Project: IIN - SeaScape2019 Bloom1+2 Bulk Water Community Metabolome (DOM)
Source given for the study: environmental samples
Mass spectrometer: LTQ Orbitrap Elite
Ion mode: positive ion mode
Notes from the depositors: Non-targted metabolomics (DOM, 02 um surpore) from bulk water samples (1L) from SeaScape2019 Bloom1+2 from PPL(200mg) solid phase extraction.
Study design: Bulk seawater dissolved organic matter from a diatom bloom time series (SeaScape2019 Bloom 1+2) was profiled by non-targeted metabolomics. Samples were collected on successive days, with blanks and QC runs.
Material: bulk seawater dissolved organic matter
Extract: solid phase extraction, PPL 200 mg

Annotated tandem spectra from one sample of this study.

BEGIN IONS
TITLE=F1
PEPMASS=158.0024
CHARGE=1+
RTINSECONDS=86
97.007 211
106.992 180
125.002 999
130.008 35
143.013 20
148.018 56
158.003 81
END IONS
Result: Unknown.

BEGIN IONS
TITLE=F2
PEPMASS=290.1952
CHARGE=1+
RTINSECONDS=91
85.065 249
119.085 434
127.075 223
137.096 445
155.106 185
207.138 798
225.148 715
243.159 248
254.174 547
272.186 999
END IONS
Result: The ion is C14H28NO5+. (p = 0.99).
Peak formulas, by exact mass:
85.065: C5H9O+
119.085: C9H11+ (C5H17NO5 lost)
127.075: C7H11O2+ (C7H17NO3 lost)
137.096: C9H13O+ (C5H15NO4 lost)
155.106: C9H15O2+ (C5H13NO3 lost)
207.138: C13H19O2+ (CH9NO3 lost)
225.148: C13H21O3+ (CH7NO2 lost)
243.159: C13H23O4+ (CH5NO lost)
254.174: C14H24NO3+ (2 H2O lost)
272.186: C14H26NO4+ (H2O lost)

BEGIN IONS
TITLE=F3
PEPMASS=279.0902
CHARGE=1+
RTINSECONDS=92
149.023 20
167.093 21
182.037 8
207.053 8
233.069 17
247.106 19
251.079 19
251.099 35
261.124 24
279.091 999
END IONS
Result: No confident match or formula.

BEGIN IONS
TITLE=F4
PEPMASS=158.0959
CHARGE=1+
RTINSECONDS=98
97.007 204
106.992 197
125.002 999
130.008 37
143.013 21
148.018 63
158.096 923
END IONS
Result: No confident match or formula.

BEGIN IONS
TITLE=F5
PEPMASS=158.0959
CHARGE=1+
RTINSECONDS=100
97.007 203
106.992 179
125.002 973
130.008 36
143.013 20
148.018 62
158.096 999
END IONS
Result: No confident match or formula.

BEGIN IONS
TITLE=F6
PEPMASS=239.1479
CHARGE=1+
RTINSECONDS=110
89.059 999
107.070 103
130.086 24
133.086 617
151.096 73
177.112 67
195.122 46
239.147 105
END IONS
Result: The ion is C10H23O6+. Likely class: Organooxygen compounds. May be an in-source fragment. (p = 1.00).
Peak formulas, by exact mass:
89.059: C4H9O2+ (C6H14O4 lost)
107.070: C4H11O3+ (C6H12O3 lost)
133.086: C6H13O3+ (C4H10O3 lost)
151.096: C6H15O4+ (C4H8O2 lost)
177.112: C8H17O4+ (C2H6O2 lost)
195.122: C8H19O5+ (C2H4O lost)
239.147: C10H23O6+ (precursor)

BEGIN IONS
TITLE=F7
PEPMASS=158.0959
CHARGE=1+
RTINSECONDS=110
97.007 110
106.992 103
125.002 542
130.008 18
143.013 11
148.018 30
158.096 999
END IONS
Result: Not annotated.

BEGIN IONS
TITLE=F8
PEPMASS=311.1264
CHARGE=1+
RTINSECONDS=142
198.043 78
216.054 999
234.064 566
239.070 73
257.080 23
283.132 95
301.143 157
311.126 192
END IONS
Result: Unknown.

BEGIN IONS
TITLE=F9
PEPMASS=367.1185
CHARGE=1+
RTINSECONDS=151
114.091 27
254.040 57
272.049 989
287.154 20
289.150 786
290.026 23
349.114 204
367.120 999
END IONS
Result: No confident match or formula.

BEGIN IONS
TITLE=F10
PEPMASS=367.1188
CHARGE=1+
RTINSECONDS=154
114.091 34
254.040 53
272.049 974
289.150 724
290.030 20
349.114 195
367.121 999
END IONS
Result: No confident match or formula.

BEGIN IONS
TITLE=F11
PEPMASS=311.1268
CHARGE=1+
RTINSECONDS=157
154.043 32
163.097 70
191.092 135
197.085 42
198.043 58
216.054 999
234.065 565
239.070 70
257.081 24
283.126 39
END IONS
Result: Unassigned.

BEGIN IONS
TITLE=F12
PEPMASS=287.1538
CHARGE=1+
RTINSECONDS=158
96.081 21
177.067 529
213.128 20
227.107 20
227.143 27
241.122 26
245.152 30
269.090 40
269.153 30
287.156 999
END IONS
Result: No annotation.
